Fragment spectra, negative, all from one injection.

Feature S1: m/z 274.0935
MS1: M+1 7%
58.0286(0.03)  71.0128(0.02)  89.0234(0.39)[C3H5O3- loss of C8H11NO4]  100.0393(0.03)  107.8724(0.01)  112.0393(0.01)  142.0506(0.01)  202.0715(0.02)[C8H12NO5- loss of C3H4O2]  232.0828(0.03)[C9H14NO6- loss of C2H2O]  274.0938(1.00)[precursor]
Interpretation: C11H16NO7-; most likely C11H17NO7 as [M-H]-. No structure assigned. Confidence 0.98. RT = 332 s.
Structure candidates for C11H17NO7 [M-H]-, most likely first: 43% CC(O)=NC1C2OCC(O2)C(O)C1OC(C)C(=O)O; 6% CC(=O)NC1C2COC(O2)C(O)C1OC(C)C(=O)O; 51% none of these

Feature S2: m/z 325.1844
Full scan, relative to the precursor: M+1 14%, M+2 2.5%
79.9562(0.03)  119.0493(0.08)  170.0037(0.01)  183.0118(0.41)[C8H7O3S- loss of C10H22]  197.0278(0.03)[C9H9O3S- loss of C9H20]  325.1848(1.00)[precursor]
Interpretation: C18H29O3S-; most likely C18H30O3S as [M-H]-. No structure assigned. Class: Benzene and substituted derivatives. Confidence 0.97. RT = 159 s.
Structure candidates for C18H30O3S [M-H]-, most likely first: 17% 4-dodecan-3-ylbenzenesulfonic acid, CCCCCCCCCC(CC)c1ccc(S(=O)(=O)O)cc1; 12% 4-dodecan-6-ylbenzenesulfonic acid, CCCCCCC(CCCCC)c1ccc(S(=O)(=O)O)cc1; 6% 4-dodecan-2-ylbenzenesulfonic acid, CCCCCCCCCCC(C)c1ccc(S(=O)(=O)O)cc1; 5% Dodecylbenzenesulfonic acid, CCCCCCCCCCCCc1ccc(S(=O)(=O)O)cc1; 60% none of these

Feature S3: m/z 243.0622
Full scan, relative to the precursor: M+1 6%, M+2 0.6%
110.0234(0.03)  111.0189(0.02)  140.0347(0.05)[C6H6NO3- loss of C3H5NO3]  153.0300(1.00)[C6H5N2O3- loss of C3H6O3]  183.0410(0.14)[C7H7N2O4- loss of C2H4O2]  243.0626(0.33)[precursor]
Interpretation: Pseudouridine, C9H12N2O6, [M-H]-, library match (level 2). SMILES Oc1nc(O)ncc1C1OC(CO)C(O)C1O. Compound class: Nucleosides, nucleotides, and analogues / Nucleoside and nucleotide analogues. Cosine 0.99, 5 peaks. RT = 525 s

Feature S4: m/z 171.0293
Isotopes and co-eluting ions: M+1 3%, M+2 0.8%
65.0385(0.04)  69.0334(0.02)  71.0126(0.03)  81.0336(0.10)[C5H5O- loss of C2H2O4]  108.0208(0.11)[C6H4O2-•]  109.0285(0.65)[C6H5O2- loss of CH2O3]  114.0548(0.04)  127.0393(1.00)[C6H7O3- loss of CO2]  171.0294(0.30)[precursor]
Interpretation: Level 2: 3-dehydroshikimate | C7H8O5 | [M-H]- | O=C(O)C1=CC(=O)C(O)C(O)C1. Belongs to Organic oxygen compounds > Organooxygen compounds. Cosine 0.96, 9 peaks. RT = 546 s

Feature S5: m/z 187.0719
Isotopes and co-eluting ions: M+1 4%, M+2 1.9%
58.0287(0.34)  84.0442(0.04)  101.0709(0.04)  125.0711(0.61)[C6H9N2O- loss of CH2O3]  127.0505(0.62)[C5H7N2O2- loss of C2H4O2]  128.0343(0.09)  143.0819(0.13)[C6H11N2O2- loss of CO2]  145.0612(0.73)[C5H9N2O3- loss of C2H2O]  169.0613(0.38)[C7H9N2O3- loss of H2O]  187.0723(1.00)[precursor]
Interpretation: C7H12N2O4, seen as [M-H]-. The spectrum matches Aceglutamide, CC(=O)NC(CCC(N)=O)C(=O)O (MSI level 2). Belongs to Organic acids and derivatives > Carboxylic acids and derivatives. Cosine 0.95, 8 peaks. RT = 482 s

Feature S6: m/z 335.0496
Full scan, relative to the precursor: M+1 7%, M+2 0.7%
69.0084(0.02)  96.0193(0.03)  124.0144(0.08)  167.0206(1.00)[C5H3N4O3- loss of C5H4N4O3]
Interpretation: The ion is C10H7N8O6-. Confidence 0.95. RT = 580 s

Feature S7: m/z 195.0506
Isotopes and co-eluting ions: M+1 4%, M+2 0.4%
59.0128(0.09)[C2H3O2- loss of C4H8O5]  71.0127(0.04)  75.0077(0.34)[C2H3O3- loss of C4H8O4]  87.0078(0.03)[C3H3O3- loss of C3H8O4]  89.0234(0.04)[C3H5O3- loss of C3H6O4]  99.0076(0.02)  129.0186(0.10)[C5H5O4- loss of CH6O3]  159.0295(0.02)[C6H7O5- loss of 2 H2O]  177.0401(0.20)[C6H9O6- loss of H2O]  195.0509(1.00)[precursor]
Interpretation: [M-H]- of C6H12O7. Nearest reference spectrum Gluconic acid, O=C(O)C(O)C(O)C(O)C(O)CO; the fit is partial, so an isomer is as likely. (Organooxygen compounds). RT = 633 s

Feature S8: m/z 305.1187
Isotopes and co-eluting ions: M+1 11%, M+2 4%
93.0336(0.80)[C6H5O-]  96.9592(0.06)  121.0286(0.04)[C7H5O2- loss of C13H12O]  199.0763(0.11)[C13H11O2- loss of C7H6O]  210.0680(0.03)  211.0765(1.00)[C14H11O2- loss of C6H6O]  305.1203(0.65)[precursor]
Interpretation: The ion is C20H17O3-. Confidence 0.99. RT = 195 s

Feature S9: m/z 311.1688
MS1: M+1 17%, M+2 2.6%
79.9563(0.03)  119.0493(0.08)  170.0034(0.01)  183.0117(0.42)[C8H7O3S- loss of C9H20]  197.0277(0.03)[C9H9O3S- loss of C8H18]  311.1693(1.00)[precursor]
Interpretation: C17H27O3S-; most likely C17H28O3S as [M-H]-. No structure assigned. Class: Benzene and substituted derivatives. Confidence 1.00. RT = 162 s

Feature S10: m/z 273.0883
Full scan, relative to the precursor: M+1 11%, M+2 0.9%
118.0289(0.06)[C7H4NO- loss of C7H9NO3]  132.0444(0.01)  158.0477(0.06)  172.0638(0.02)  200.0588(0.04)  201.0668(0.56)[C11H9N2O2- loss of C3H4O2]  213.0670(0.15)[C12H9N2O2- loss of C2H4O2]  229.0985(0.18)[C13H13N2O2- loss of CO2]  255.0778(0.18)[C14H11N2O3- loss of H2O]  273.0887(1.00)[precursor]
Interpretation: Ion formula probably C14H13N2O4-. Confidence 0.77. RT = 632 s

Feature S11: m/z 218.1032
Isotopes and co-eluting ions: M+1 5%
71.0128(0.09)[C3H3O2- loss of C6H13NO3]  71.0492(0.12)  88.0394(1.00)[C3H6NO2- loss of C6H10O3]  99.0441(0.03)  146.0816(0.41)[C6H12NO3- from *NC(=O)C(O)C(C)(C)CO]  218.1033(0.63)[precursor]
Interpretation: Level 2: pantothenic acid | C9H17NO5 | [M-H]- | CC(C)(CO)C(O)C(=O)NCCC(=O)O. Belongs to Organic oxygen compounds / Organooxygen compounds. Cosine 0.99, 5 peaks. RT = 361 s

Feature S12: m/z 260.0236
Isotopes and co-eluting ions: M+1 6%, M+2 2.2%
79.9563(0.13)  94.0289(0.03)  122.0238(0.36)[C6H4NO2- loss of C3H6O4S]  123.0314(0.03)  137.0471(0.02)  150.0186(0.03)  165.0425(0.40)[C8H7NO3-•]  166.0979(0.03)  180.0662(0.85)[C9H10NO3- loss of SO3]  260.0238(1.00)[precursor]
Interpretation: C9H10NO6S-; most likely C9H11NO6S as [M-H]-. No structure assigned. Confidence 0.97. RT = 266 s.
Structure candidates for C9H11NO6S [M-H]-, most likely first: 33% (4-acetamido-2-methoxyphenyl) hydrogen sulfate, COc1cc(NC(C)=O)ccc1OS(=O)(=O)O; 67% none of these

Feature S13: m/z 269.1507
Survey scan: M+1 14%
84.0446(0.03)[C4H6NO- loss of C9H15NO3]  101.0710(0.03)  127.0505(0.30)[C5H7N2O2- loss of C8H14O2]  128.0346(0.04)[C5H6NO3- loss of C8H15NO]  140.1072(0.05)[C8H14NO- loss of C5H7NO3]  145.0612(0.53)[C5H9N2O3- loss of C8H12O]  207.1502(0.14)[C12H19N2O- loss of CH2O3]  225.1609(0.04)[C12H21N2O2- loss of CO2]  251.1406(0.13)[C13H19N2O3- loss of H2O]  269.1511(1.00)[precursor]
Interpretation: C13H21N2O4-; most likely C13H22N2O4 as [M-H]-. No structure assigned. Class: Carboxylic acids and derivatives. Confidence 0.98. RT = 209 s

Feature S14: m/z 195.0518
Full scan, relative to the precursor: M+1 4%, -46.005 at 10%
77.9477(0.01)  100.9763(0.01)  110.0348(0.03)  136.0382(0.01)  137.0224(0.16)[C5H3N3O2-•]  159.0770(0.01)  180.0286(0.23)[C6H4N4O3-•]  195.0521(1.00)[precursor]
Interpretation: The ion is C7H7N4O3-. Class: Imidazopyrimidines. Confidence 1.00. RT = 322 s

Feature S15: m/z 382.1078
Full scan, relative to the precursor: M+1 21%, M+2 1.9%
93.0332(0.11)[C4H3N3-•]  123.0439(0.11)[C5H5N3O-•]  132.0206(0.08)  133.0284(0.10)  166.0980(0.60)[C8H12N3O-]  200.0578(0.07)[C8H10NO5- loss of C8H10N2OS]  243.1143(0.16)[C14H15N2O2- loss of C2H5NO4S]  260.1404(0.46)[C14H18N3O2- loss of C2H2O4S]  304.1298(0.07)[C15H18N3O4- loss of CH2O2S]  338.1187(1.00)[C15H20N3O4S- loss of CO2]
Interpretation: C16H20N3O6S-; most likely C16H21N3O6S as [M-H]-. No structure assigned. Class: Carboxylic acids and derivatives. Confidence 0.96. RT = 587 s.
Structure candidates for C16H21N3O6S [M-H]-, most likely first: 44% CC(C)(S)C(N=CC(NC(=O)C(N)c1ccc(O)cc1)C(=O)O)C(=O)O; 30% amoxicilloic acid, CC1(C)SC(C(NC(=O)C(N)c2ccc(O)cc2)C(=O)O)NC1C(=O)O; 26% none of these

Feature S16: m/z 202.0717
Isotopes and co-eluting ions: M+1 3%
72.0442(0.11)  73.0284(0.49)  100.0389(0.11)  102.0552(0.51)[C4H8NO2- loss of C4H4O3]  114.0917(0.17)[C6H12NO- loss of C2O4]  128.0344(0.87)[C5H6NO3- loss of C3H6O2]  146.0446(0.10)  158.0816(0.48)[C7H12NO3- loss of CO2]  184.0611(0.42)[C8H10NO4- loss of H2O]  202.0715(1.00)[precursor]
Interpretation: The ion is C8H12NO5-. Class: Carboxylic acids and derivatives. Confidence 1.00. RT = 613 s

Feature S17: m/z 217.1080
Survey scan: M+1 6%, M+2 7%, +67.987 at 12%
59.0127(0.15)  155.1071(0.32)[C9H15O2- loss of CH2O3]  157.0865(1.00)[C8H13O3- loss of C2H4O2]  199.0969(0.18)[C10H15O4- loss of H2O]  217.1081(0.96)[precursor]
Interpretation: The ion is C10H17O5-. Confidence 1.00. RT = 533 s

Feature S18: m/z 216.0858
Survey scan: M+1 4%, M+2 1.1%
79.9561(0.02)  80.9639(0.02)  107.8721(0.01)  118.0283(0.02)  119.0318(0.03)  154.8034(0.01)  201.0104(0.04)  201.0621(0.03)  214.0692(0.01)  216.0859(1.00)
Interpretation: Unknown. RT = 291 s

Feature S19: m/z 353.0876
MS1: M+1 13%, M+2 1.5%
85.0285(0.09)[C4H5O2-]  93.0336(0.04)[C6H5O-]  191.0560(1.00)[C7H11O6- loss of C9H6O3]  353.0891(0.14)[precursor]
Interpretation: [M-H]- of Chlorogenic Acid (C16H18O9); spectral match. c1c(C=CC(=O)OC2CC(O)(C(=O)O)CC(O)C2O)ccc(O)c1O Alternative with the same formula: 1-Caffeoylquinic acid (O=C(C=Cc1ccc(O)c(O)c1)OC1(C(=O)O)CC(O)C(O)C(O)C1). Belongs to Organic oxygen compounds > Organooxygen compounds. RT = 437 s

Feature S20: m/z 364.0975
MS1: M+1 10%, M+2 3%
93.0336(0.13)  123.0439(0.06)  133.0285(0.11)  149.0226(0.08)  192.0777(0.21)[C9H10N3O2- loss of C7H8O3S]  243.1147(0.18)[C14H15N2O2- loss of C2H3NO3S]  249.0343(0.23)[C11H9N2O3S- loss of C5H9NO2]  286.1203(1.00)[C15H16N3O3- loss of CH2O2S]  330.1101(0.16)[C16H16N3O5- loss of H2S]  364.0986(0.35)[precursor]
Interpretation: C16H18N3O5S-; most likely C16H19N3O5S as [M-H]-. No structure assigned. Class: Peptidomimetics. Confidence 1.00. RT = 268 s.
Structure candidates for C16H19N3O5S [M-H]-, most likely first: 29% Amoxicillin, CC1(C)SC2C(NC(=O)C(N)c3ccc(O)cc3)C(=O)N2C1C(=O)O; 20% amoxicillin diketopiperazine, CC1(C)SC(C2NC(=O)C(c3ccc(O)cc3)NC2=O)NC1C(=O)O; 51% none of these

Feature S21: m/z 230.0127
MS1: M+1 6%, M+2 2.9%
79.9564(0.05)  107.0367(0.43)[C6H5NO-•]  108.0444(0.04)  150.0554(1.00)[C8H8NO2- from *Oc1ccc(NC(C)=O)cc1]  230.0130(0.93)[precursor]
Interpretation: Best structure, with high confidence: Paracetamol sulfate, CC(=O)Nc1ccc(OS(=O)(=O)O)cc1 (C8H9NO5S, [M-H]-). Confidence 0.93. RT = 280 s.
Structure candidates for C8H9NO5S [M-H]-, most likely first: 93% Paracetamol sulfate, CC(=O)Nc1ccc(OS(=O)(=O)O)cc1; 7% none of these

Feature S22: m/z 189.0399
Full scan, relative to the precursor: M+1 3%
68.9970(0.02)  71.0128(0.03)  73.0283(0.02)  85.9998(0.03)  99.0078(0.17)  113.9949(0.02)  129.0185(1.00)[C5H5O4- loss of C2H4O2]  129.0550(0.03)  174.0165(0.25)[C6H6O6-•]  189.0402(0.47)[precursor]
Interpretation: The ion is C7H9O6-. Confidence 1.00. RT = 486 s

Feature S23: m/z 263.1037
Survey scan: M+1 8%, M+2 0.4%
127.0504(0.09)  145.0612(1.00)[C5H9N2O3- loss of C8H6O]  263.1037(0.23)[precursor]
Interpretation: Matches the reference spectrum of Phenylacetylglutamine. Formula C13H16N2O4, ion [M-H]-, structure N=C(O)CCC(N=C(O)Cc1ccccc1)C(=O)O. Compound class: Carboxylic acids and derivatives. RT = 238 s

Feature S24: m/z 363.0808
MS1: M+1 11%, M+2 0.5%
69.0080(0.02)  138.0304(0.05)[C5H4N3O2-]  181.0365(1.00)[C6H5N4O3- loss of C6H6N4O3]  300.3289(0.02)
Interpretation: The ion is C12H11N8O6-. Class: Imidazopyrimidines. Confidence 0.98. RT = 452 s

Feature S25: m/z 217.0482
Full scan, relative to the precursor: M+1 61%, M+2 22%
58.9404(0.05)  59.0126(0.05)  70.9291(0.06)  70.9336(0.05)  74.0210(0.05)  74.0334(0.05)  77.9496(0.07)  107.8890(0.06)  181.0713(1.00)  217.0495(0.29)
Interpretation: Unknown. RT = 619 s

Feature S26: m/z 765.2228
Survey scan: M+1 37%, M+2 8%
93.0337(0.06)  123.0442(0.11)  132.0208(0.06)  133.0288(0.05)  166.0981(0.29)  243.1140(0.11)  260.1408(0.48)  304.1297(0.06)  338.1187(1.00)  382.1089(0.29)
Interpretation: Unassigned. RT = 626 s

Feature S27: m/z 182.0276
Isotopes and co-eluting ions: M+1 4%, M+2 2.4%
58.0287(0.01)  78.0334(0.01)  123.9984(0.01)  134.0242(0.02)[C7H4NO2- loss of CH4S]  138.0011(0.04)[C6H4NOS- loss of C2H4O]  138.0298(0.01)  139.0090(0.09)[C6H5NOS-•]  139.0342(0.03)  140.0168(0.07)[C6H6NOS- loss of C2H2O]  182.0270(1.00)[precursor]
Interpretation: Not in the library, but it fragments like 3-Hydroxyacetaminophen (CC(=O)Nc1ccc(O)c(O)c1) offset by +15.9772 = +S -O. That gives C8H9NO2S ([M-H]-). The scaffold is a hypothesis. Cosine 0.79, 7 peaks. RT = 457 s

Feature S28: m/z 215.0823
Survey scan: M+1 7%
118.0289(0.05)[C7H4NO- loss of C5H7NO]  132.9414(0.01)  155.0663(0.01)  158.0474(0.01)  171.1500(0.01)  187.0509(0.01)[C10H7N2O2- loss of C2H4]  199.0507(0.01)[C11H7N2O2- loss of CH4]  200.0588(0.04)[C11H8N2O2-•]  213.0676(0.01)  215.0825(1.00)[precursor]
Interpretation: Best formula C12H12N2O2 as [M-H]-; not identified further. RT = 280 s

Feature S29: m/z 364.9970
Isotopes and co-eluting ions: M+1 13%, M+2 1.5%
93.0336(0.03)  285.0410(1.00)[C15H9O6- loss of SO3]  364.9979(0.43)[precursor]
Interpretation: C15H9O9S-; most likely C15H10O9S as [M-H]-. No structure assigned. Confidence 0.98. RT = 213 s

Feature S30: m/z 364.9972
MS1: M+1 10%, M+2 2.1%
93.0336(0.03)  285.0410(1.00)[C15H9O6- loss of SO3]  364.9978(0.40)[precursor]
Interpretation: C15H9O9S-; most likely C15H10O9S as [M-H]-. No structure assigned. Confidence 0.98. RT = 217 s

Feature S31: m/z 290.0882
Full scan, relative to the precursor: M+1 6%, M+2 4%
101.0233(0.03)  128.0345(1.00)[C5H6NO3- loss of C6H10O5]  170.0452(0.09)[C7H8NO4- loss of C4H8O4]  200.0563(0.96)[C8H10NO5- loss of C3H6O3]  212.0566(0.04)  230.0673(0.06)[C9H12NO6- loss of C2H4O2]  254.0674(0.04)[C11H12NO6- loss of 2 H2O]  272.0789(0.06)[C11H14NO7- loss of H2O]  290.0889(0.35)[precursor]
Interpretation: C11H16NO8-; most likely C11H17NO8 as [M-H]-. No structure assigned. Class: Carboxylic acids and derivatives. Confidence 0.99. RT = 570 s.
Structure candidates for C11H17NO8 [M-H]-, most likely first: 30% N-Fructosyl pyroglutamate, O=C(O)C1CCC(=O)N1CC1(O)OC(CO)C(O)C1O; 17% O=C(O)C1CCC(=O)N1CC1(O)OCC(O)C(O)C1O; 5% O=C(CN1C(=O)CCC1C(=O)O)C(O)C(O)C(O)CO; 48% none of these

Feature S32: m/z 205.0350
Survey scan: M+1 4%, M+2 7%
72.9920(0.18)  75.0078(0.09)[C2H3O3- loss of C5H6O4]  80.9641(0.26)  81.0335(0.15)  99.0078(0.16)[C4H3O3- loss of C3H6O4]  125.0235(0.82)[C6H5O3- loss of CH4O4]  131.0453(0.19)  143.0341(0.11)[C6H7O4- loss of CH2O3]  161.0572(0.15)  205.0352(1.00)[precursor]
Interpretation: The ion is C7H9O7-. Another ion of the same compound would help confirm this. Confidence 0.92. RT = 570 s

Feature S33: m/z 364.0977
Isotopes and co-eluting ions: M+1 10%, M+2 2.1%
93.0337(0.16)  123.0443(0.06)  133.0287(0.10)  152.0825(0.06)[C7H10N3O-]  192.0776(0.20)[C9H10N3O2- loss of C7H8O3S]  243.1141(0.12)[C14H15N2O2- loss of C2H3NO3S]  249.0344(0.31)[C11H9N2O3S- loss of C5H9NO2]  286.1203(1.00)[C15H16N3O3- loss of CH2O2S]  330.1103(0.22)[C16H16N3O5- loss of H2S]  364.0983(0.27)[precursor]
Interpretation: C16H18N3O5S-; most likely C16H19N3O5S as [M-H]-. No structure assigned. Class: Peptidomimetics. Confidence 1.00. RT = 344 s.
Structure candidates for C16H19N3O5S [M-H]-, most likely first: 29% Amoxicillin, CC1(C)SC2C(NC(=O)C(N)c3ccc(O)cc3)C(=O)N2C1C(=O)O; 20% amoxicillin diketopiperazine, CC1(C)SC(C2NC(=O)C(c3ccc(O)cc3)NC2=O)NC1C(=O)O; 51% none of these

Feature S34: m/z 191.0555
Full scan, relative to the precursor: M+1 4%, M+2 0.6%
59.0127(0.02)  71.0128(0.01)  85.0285(0.11)[C4H5O2- loss of C3H6O4]  87.0078(0.02)[C3H3O3- loss of C4H8O3]  93.0337(0.03)[C6H5O- loss of CH6O5]  109.0284(0.01)  111.0440(0.01)  127.0392(0.01)[C6H7O3- loss of CH2O2 + H2O]  173.0450(0.01)[C7H9O5- loss of H2O]  191.0559(1.00)[precursor]
Interpretation: C7H12O6, seen as [M-H]-. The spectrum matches Quinic acid, O=C(O)C1(O)CC(O)C(O)C(O)C1 (MSI level 2). Belongs to Organooxygen compounds. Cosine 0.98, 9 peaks. RT = 585 s

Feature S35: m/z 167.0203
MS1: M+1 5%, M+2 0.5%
69.0084(0.03)  96.0194(0.05)[C3H2N3O- loss of C2HNO2]  97.0033(0.01)  124.0144(0.25)[C4H2N3O2- loss of HNCO]  142.0255(0.01)  167.0206(1.00)[precursor]
Interpretation: C5H4N4O3, seen as [M-H]-. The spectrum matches Uric acid, [nH]1c(=O)[nH]c2c(=O)[nH]c(=O)[nH]c12 (MSI level 2). Compound class: Organoheterocyclic compounds > Imidazopyrimidines. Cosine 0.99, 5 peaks. RT = 582 s

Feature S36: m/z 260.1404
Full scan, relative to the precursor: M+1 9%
93.0335(0.15)[C4H3N3-•]  95.0492(0.07)  123.0443(0.17)  132.0208(0.16)  133.0287(0.36)  148.0397(0.10)[C8H6NO2- loss of C6H12N2]  166.0981(1.00)[C8H12N3O- loss of C6H6O]  200.0589(0.16)[C11H8N2O2-•]  243.1141(0.11)[C14H15N2O2- loss of NH3]  260.1412(0.08)[precursor]
Interpretation: Formula only (level 4): C14H19N3O2, [M-H]-. RT = 621 s

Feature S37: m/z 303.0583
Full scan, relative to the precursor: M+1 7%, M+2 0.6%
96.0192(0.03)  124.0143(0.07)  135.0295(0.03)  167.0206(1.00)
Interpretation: Unassigned. RT = 580 s

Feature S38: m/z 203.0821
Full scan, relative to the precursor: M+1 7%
72.0080(0.12)  74.0237(0.20)  87.0554(0.09)  116.0496(0.57)[C8H6N- from *c1c[nH]c2ccccc12]  129.0661(0.02)  142.0654(0.16)[C10H8N- loss of CH3NO2]  159.0922(0.19)[C10H11N2- loss of CO2]  173.0564(0.17)  186.0563(0.04)[C11H8NO2- loss of NH3]  203.0825(1.00)[precursor]
Interpretation: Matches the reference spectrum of Tryptophan. Formula C11H12N2O2, ion [M-H]-, structure NC(Cc1c[nH]c2ccccc12)C(=O)O. Compound class: Organoheterocyclic compounds / Indoles and derivatives. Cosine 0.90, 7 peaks. RT = 490 s

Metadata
Source: Homo sapiens
Mass spectrometer: Thermo Q Exactive HF hybrid Orbitrap
Sample metadata: material: feces; time: infancy; clinical group: not peanut allergic (tolerant); chromatography: HILIC; SeQuant ZIC-pHILIC (150 x 2.1 mm,5um); allergic infant: Tolerant infant
Data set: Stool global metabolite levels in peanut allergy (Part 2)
